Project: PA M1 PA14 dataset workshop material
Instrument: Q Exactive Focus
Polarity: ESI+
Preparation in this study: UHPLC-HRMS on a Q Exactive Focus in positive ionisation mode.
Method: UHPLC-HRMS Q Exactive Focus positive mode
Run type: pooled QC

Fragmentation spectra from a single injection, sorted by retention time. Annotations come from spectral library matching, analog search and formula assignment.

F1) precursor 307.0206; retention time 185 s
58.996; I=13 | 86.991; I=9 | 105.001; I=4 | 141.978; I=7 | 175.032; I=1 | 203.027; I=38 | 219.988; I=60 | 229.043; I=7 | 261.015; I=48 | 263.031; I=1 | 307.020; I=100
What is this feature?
The ion is C13H11N2O3S2+. Class: Carboxylic acids and derivatives.
Peaks:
- 58.996 C2H3S+
- 86.991 C3H3OS+
- 105.001 C3H5O2S+
- 141.978 C5H4NS2+
- 203.027 C10H7N2OS+
- 219.988 C10H6NOS2+
- 261.015 C12H9N2OS2+
- 307.020 C13H11N2O3S2+ (precursor)

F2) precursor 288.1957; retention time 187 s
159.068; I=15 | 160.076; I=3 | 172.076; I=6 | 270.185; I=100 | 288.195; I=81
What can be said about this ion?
The ion is C18H26NO2+. Class: Quinolines and derivatives.
Peaks:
- 159.068 C10H9NO+•
- 172.076 C11H10NO+
- 270.185 C18H24NO+
- 288.195 C18H26NO2+ (precursor)

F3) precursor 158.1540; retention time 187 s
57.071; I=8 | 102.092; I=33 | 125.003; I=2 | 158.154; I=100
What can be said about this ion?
C9H20NO+; most likely C9H19NO as [M+H]+. No structure assigned.
Peaks:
- 57.071 C4H9+
- 102.092 C5H12NO+
- 158.154 C9H20NO+ (precursor)

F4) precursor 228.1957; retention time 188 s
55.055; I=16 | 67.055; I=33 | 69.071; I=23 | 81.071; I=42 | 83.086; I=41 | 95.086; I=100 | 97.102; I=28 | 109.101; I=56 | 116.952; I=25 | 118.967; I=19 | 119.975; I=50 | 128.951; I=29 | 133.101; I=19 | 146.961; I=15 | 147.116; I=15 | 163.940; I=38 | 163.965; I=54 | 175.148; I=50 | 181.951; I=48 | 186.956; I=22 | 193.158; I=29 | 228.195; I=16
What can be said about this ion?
The ion is C13H26NO2+.
Peaks:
- 55.055 C4H7+
- 67.055 C5H7+
- 69.071 C5H9+
- 81.071 C6H9+
- 83.086 C6H11+
- 95.086 C7H11+
- 97.102 C7H13+
- 109.101 C8H13+
- 133.101 C10H13+
- 147.116 C11H15+
- 175.148 C13H19+
- 228.195 C13H26NO2+ (precursor)

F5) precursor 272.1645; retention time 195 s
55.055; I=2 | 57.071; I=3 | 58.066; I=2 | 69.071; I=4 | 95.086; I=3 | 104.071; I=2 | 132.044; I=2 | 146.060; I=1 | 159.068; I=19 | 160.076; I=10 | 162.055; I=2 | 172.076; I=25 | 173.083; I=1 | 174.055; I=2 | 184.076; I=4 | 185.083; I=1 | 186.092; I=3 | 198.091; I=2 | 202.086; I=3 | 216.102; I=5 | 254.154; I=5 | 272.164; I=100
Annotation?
C17H22NO2+; most likely C17H21NO2 as [M+H]+. No structure assigned. Class: Quinolines and derivatives.
Peaks:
- 55.055 C4H7+
- 57.071 C4H9+
- 58.066 C3H8N+
- 69.071 C5H9+
- 95.086 C7H11+
- 104.071 C4H10NO2+
- 132.044 C8H6NO+
- 159.068 C10H9NO+•
- 160.076 C10H10NO+
- 162.055 C9H8NO2+
- 172.076 C11H10NO+
- 174.055 C10H8NO2+
- 184.076 C12H10NO+
- 186.092 C12H12NO+
- 198.091 C13H12NO+
- 202.086 C12H12NO2+
- 216.102 C13H14NO2+
- 254.154 C17H20NO+
- 272.164 C17H22NO2+ (precursor)
Candidates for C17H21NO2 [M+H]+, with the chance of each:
- 2-heptyl-4-oxo-1H-quinoline-3-carbaldehyde, CCCCCCCc1[nH]c2ccccc2c(=O)c1C=O: 0.09
- CCCCCCC=Cc1cc(=O)c2ccccc2n1O (in silico): 0.06
- none of these: 0.85

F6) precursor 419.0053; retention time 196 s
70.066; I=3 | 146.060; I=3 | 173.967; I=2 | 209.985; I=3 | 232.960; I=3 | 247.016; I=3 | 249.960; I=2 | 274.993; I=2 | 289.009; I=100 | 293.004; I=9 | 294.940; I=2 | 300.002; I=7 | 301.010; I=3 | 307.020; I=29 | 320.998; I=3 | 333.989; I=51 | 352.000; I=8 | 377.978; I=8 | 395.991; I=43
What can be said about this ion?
Unassigned.

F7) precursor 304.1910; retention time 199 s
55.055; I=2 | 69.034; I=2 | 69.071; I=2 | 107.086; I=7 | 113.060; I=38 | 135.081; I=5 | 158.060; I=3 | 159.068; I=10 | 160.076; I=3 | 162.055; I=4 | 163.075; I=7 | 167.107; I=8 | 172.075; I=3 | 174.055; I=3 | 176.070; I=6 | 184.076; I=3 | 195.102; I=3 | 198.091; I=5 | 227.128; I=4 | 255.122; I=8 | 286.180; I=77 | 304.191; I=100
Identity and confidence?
The ion is C18H26NO3+.
Peaks:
- 107.086 C8H11+
- 113.060 C6H9O2+
- 135.081 C9H11O+
- 159.068 C10H9NO+•
- 162.055 C9H8NO2+
- 163.075 C10H11O2+
- 167.107 C10H15O2+
- 176.070 C10H10NO2+
- 195.102 C11H15O3+
- 286.180 C18H24NO2+
- 304.191 C18H26NO3+ (precursor)

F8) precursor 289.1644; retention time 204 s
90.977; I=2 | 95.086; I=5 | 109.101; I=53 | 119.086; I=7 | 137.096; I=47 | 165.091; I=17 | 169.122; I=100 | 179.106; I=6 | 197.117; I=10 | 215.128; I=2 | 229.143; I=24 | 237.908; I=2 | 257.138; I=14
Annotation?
C14H25O6+; most likely C14H24O6 as [M+H]+. No structure assigned. Class: Fatty Acyls.
Peaks:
- 95.086 C7H11+
- 109.101 C8H13+
- 119.086 C9H11+
- 137.096 C9H13O+
- 169.122 C10H17O2+
- 179.106 C11H15O2+
- 197.117 C11H17O3+
- 229.143 C12H21O4+
- 257.138 C13H21O5+

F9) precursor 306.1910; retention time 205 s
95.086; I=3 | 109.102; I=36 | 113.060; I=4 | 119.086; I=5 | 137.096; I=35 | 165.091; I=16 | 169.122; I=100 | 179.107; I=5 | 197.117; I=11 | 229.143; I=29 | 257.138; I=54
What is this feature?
The ion is C14H28NO6+. Class: Fatty Acyls.
Peaks:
- 109.102 C8H13+
- 113.060 C6H9O2+
- 119.086 C9H11+
- 137.096 C9H13O+
- 165.091 C10H13O2+
- 169.122 C10H17O2+
- 179.107 C11H15O2+
- 197.117 C11H17O3+
- 229.143 C12H21O4+
- 257.138 C13H21O5+

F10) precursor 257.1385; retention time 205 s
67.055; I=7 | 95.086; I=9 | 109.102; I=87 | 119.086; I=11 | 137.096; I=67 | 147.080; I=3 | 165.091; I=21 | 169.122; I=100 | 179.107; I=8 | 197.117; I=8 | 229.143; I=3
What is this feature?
The ion is C13H21O5+.
Peaks:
- 67.055 C5H7+
- 95.086 C7H11+
- 109.102 C8H13+
- 119.086 C9H11+
- 137.096 C9H13O+
- 165.091 C10H13O2+
- 169.122 C10H17O2+
- 179.107 C11H15O2+
- 197.117 C11H17O3+

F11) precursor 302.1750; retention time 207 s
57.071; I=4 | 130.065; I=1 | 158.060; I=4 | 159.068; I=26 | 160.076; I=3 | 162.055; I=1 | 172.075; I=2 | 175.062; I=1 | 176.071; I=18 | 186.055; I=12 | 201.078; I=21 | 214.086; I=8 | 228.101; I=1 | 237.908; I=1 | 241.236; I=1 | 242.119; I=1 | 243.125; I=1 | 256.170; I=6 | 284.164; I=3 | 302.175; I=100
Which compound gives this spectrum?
C18H24NO3+; most likely C18H23NO3 as [M+H]+. No structure assigned. Class: Quinolines and derivatives.
Peaks:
- 57.071 C4H9+
- 158.060 C10H8NO+
- 159.068 C10H9NO+•
- 160.076 C10H10NO+
- 172.075 C11H10NO+
- 176.071 C10H10NO2+
- 186.055 C11H8NO2+
- 201.078 C12H11NO2+•
- 214.086 C13H12NO2+
- 256.170 C17H22NO+
- 302.175 C18H24NO3+ (precursor)

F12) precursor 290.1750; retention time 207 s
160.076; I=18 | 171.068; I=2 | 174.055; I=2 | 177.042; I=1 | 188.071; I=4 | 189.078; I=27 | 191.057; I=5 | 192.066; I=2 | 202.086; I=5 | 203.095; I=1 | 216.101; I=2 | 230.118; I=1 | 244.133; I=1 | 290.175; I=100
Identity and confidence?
The ion is C17H24NO3+.
Peaks:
- 160.076 C10H10NO+
- 174.055 C10H8NO2+
- 188.071 C11H10NO2+
- 189.078 C11H11NO2+•
- 191.057 C10H9NO3+•
- 192.066 C10H10NO3+
- 202.086 C12H12NO2+
- 290.175 C17H24NO3+ (precursor)

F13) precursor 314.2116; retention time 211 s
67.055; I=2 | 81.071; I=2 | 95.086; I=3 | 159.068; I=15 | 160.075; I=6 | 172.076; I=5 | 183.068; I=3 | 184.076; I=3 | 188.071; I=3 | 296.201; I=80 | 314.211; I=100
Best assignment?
Tentative composition C20H28NO2+.
Peaks:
- 159.068 C10H9NO+•
- 160.075 C10H10NO+
- 172.076 C11H10NO+
- 296.201 C20H26NO+
- 314.211 C20H28NO2+ (precursor)

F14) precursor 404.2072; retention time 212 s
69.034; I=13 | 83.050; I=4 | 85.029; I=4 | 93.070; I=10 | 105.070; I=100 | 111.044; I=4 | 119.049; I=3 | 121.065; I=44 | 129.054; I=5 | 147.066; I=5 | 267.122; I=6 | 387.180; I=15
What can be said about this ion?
C22H30NO6+; most likely C22H26O6 as [M+NH4]+. No structure assigned.
Peaks:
- 69.034 C4H5O+
- 83.050 C5H7O+
- 93.070 C7H9+
- 105.070 C8H9+
- 111.044 C6H7O2+
- 121.065 C8H9O+
- 129.054 C6H9O3+
- 147.066 C6H11O4+
- 267.122 C14H19O5+
- 387.180 C22H27O6+
Candidates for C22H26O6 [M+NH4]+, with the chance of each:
- Cc1ccc(C2OC3COC(c4ccc(C)cc4)OC3C(C(O)CO)O2)cc1: 0.47
- Cc1ccc(C2OCC(C(O)C(O)C3COC(c4ccc(C)cc4)O3)O2)cc1: 0.09
- Cc1ccccc1C1OC2COC(c3ccccc3C)OC2C(C(O)CO)O1: 0.04
- Cc1ccc(C2OCC(C3OC(c4ccc(C)cc4)OC3C(O)CO)O2)cc1: 0.03
- none of these: 0.37

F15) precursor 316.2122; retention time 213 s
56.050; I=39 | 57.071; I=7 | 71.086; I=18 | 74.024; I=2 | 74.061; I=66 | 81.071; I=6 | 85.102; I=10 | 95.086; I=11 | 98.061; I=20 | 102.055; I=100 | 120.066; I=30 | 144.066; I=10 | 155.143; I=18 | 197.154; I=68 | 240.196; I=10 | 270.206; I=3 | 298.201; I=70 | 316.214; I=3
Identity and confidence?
C16H29NO5, [M+H]+, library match (level 2). SMILES CCCCCCCCCC(=O)CC(=O)NC(CCO)C(=O)O.
Peaks:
- 56.050 C3H6N+
- 57.071 C4H9+ (*CCCC)
- 71.086 C5H11+ (*CCCCC)
- 74.024 C2H4NO2+
- 74.061 C3H8NO+
- 81.071 C6H9+
- 85.102 C6H13+ (*CCCCCC)
- 95.086 C7H11+
- 98.061 C5H8NO+
- 102.055 C4H8NO2+
- 120.066 C4H10NO3+ (*NC(CCO)C(=O)O)
- 144.066 C6H10NO3+
- 155.143 C10H19O+ (*C(=O)CCCCCCCCC)
- 197.154 C12H21O2+ (*C(=O)CC(=O)CCCCCCCCC)
- 240.196 C14H26NO2+
- 298.201 C16H28NO4+
- 316.214 C16H30NO5+ (precursor)

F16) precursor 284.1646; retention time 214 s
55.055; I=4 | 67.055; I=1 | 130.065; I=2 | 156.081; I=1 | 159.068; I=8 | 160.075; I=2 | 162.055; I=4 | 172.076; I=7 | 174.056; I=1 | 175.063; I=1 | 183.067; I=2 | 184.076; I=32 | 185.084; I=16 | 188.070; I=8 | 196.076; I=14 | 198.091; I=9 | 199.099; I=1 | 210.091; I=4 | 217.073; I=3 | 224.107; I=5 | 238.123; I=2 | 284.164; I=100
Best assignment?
C18H22NO2+ fits the precursor and fragments; [M+H]+ of C18H21NO2. Structure not assigned.
Peaks:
- 55.055 C4H7+
- 130.065 C9H8N+
- 156.081 C11H10N+
- 159.068 C10H9NO+•
- 160.075 C10H10NO+
- 162.055 C9H8NO2+
- 172.076 C11H10NO+
- 184.076 C12H10NO+
- 185.084 C12H11NO+•
- 188.070 C11H10NO2+
- 196.076 C13H10NO+
- 198.091 C13H12NO+
- 210.091 C14H12NO+
- 238.123 C16H16NO+
- 284.164 C18H22NO2+ (precursor)

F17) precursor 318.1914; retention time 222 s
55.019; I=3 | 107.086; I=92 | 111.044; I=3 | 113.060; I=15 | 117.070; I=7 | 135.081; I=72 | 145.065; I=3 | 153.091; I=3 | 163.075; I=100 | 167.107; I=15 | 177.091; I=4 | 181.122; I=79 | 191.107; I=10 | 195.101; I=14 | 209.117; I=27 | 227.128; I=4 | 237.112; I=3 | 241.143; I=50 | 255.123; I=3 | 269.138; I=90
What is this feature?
The ion is C15H28NO6+.
Peaks:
- 107.086 C8H11+
- 113.060 C6H9O2+
- 117.070 C9H9+
- 135.081 C9H11O+
- 163.075 C10H11O2+
- 167.107 C10H15O2+
- 181.122 C11H17O2+
- 191.107 C12H15O2+
- 209.117 C12H17O3+
- 241.143 C13H21O4+
- 269.138 C14H21O5+

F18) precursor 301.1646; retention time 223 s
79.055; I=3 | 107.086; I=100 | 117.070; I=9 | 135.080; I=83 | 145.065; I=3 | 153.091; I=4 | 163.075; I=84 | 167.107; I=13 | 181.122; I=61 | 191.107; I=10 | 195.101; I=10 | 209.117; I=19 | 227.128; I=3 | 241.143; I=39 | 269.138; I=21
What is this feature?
C15H25O6+; most likely C15H24O6 as [M+H]+. No structure assigned.
Peaks:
- 107.086 C8H11+
- 117.070 C9H9+
- 135.080 C9H11O+
- 163.075 C10H11O2+
- 167.107 C10H15O2+
- 181.122 C11H17O2+
- 191.107 C12H15O2+
- 195.101 C11H15O3+
- 209.117 C12H17O3+
- 241.143 C13H21O4+
- 269.138 C14H21O5+

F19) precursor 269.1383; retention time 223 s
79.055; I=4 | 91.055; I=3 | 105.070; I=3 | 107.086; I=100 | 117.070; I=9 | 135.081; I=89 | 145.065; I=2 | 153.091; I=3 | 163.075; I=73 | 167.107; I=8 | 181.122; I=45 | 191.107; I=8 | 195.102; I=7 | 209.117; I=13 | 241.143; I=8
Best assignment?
The ion is C14H21O5+.
Peaks:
- 79.055 C6H7+
- 107.086 C8H11+
- 117.070 C9H9+
- 135.081 C9H11O+
- 163.075 C10H11O2+
- 167.107 C10H15O2+
- 181.122 C11H17O2+
- 191.107 C12H15O2+
- 195.102 C11H15O3+
- 209.117 C12H17O3+

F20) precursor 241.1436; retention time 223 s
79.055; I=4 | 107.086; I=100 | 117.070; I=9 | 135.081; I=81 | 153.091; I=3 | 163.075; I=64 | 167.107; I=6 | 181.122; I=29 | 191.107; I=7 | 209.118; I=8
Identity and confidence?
The ion is C13H21O4+.
Peaks:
- 107.086 C8H11+
- 117.070 C9H9+
- 135.081 C9H11O+
- 163.075 C10H11O2+
- 167.107 C10H15O2+
- 181.122 C11H17O2+
- 191.107 C12H15O2+
- 209.118 C12H17O3+

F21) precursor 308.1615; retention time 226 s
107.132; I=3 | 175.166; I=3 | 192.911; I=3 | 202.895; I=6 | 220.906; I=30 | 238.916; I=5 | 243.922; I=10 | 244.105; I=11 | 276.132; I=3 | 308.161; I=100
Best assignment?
No annotation.

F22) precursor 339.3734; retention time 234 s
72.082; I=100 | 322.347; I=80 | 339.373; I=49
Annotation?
The ion is C22H47N2+.
Peaks:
- 72.082 C4H10N+
- 322.347 C22H44N+
- 339.373 C22H47N2+ (precursor)
Candidates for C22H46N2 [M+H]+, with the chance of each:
- N'-[(Z)-octadec-9-enyl]butane-1,4-diamine, CCCCCCCCC=CCCCCCCCCNCCCCN: 0.35
- 2-methyl-N'-octadec-9-enylpropane-1,3-diamine, CCCCCCCCC=CCCCCCCCCNCC(C)CN: 0.05
- none of these: 0.60

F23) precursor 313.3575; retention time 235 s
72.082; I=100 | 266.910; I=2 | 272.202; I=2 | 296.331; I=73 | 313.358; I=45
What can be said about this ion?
C20H45N2+; most likely C20H44N2 as [M+H]+. No structure assigned. Class: Organonitrogen compounds.
Peaks:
- 72.082 C4H10N+
- 296.331 C20H42N+
- 313.358 C20H45N2+ (precursor)

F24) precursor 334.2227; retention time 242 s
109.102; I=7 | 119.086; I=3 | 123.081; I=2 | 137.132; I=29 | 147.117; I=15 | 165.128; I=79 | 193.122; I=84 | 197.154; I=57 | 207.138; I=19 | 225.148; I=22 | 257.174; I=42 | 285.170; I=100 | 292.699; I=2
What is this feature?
C16H32NO6+; most likely C16H28O6 as [M+NH4]+. No structure assigned. Class: Fatty Acyls.
Peaks:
- 109.102 C8H13+
- 137.132 C10H17+
- 147.117 C11H15+
- 165.128 C11H17O+
- 197.154 C12H21O2+
- 207.138 C13H19O2+
- 225.148 C13H21O3+
- 285.170 C15H25O5+
Candidates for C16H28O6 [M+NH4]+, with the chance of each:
- trimethyl 1,3,5-trimethylheptane-1,3,5-tricarboxylate, CCC(C)(CC(C)(CC(C)C(=O)OC)C(=O)OC)C(=O)OC: 0.18
- trimethyl decane-1,2,3-tricarboxylate, CCCCCCCC(C(=O)OC)C(CC(=O)OC)C(=O)OC: 0.04
- none of these: 0.78

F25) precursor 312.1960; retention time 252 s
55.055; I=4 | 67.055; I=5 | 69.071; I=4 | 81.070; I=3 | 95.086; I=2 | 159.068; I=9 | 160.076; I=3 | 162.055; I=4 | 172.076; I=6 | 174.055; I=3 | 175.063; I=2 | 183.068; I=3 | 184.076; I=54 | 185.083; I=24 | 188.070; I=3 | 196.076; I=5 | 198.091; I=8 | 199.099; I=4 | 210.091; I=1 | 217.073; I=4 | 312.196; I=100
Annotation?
Ion C20H26NO2+; neutral C20H25NO2, RDBE 9; structure open.
Peaks:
- 55.055 C4H7+
- 67.055 C5H7+
- 69.071 C5H9+
- 81.070 C6H9+
- 159.068 C10H9NO+•
- 160.076 C10H10NO+
- 162.055 C9H8NO2+
- 172.076 C11H10NO+
- 174.055 C10H8NO2+
- 184.076 C12H10NO+
- 185.083 C12H11NO+•
- 188.070 C11H10NO2+
- 196.076 C13H10NO+
- 198.091 C13H12NO+
- 312.196 C20H26NO2+ (precursor)
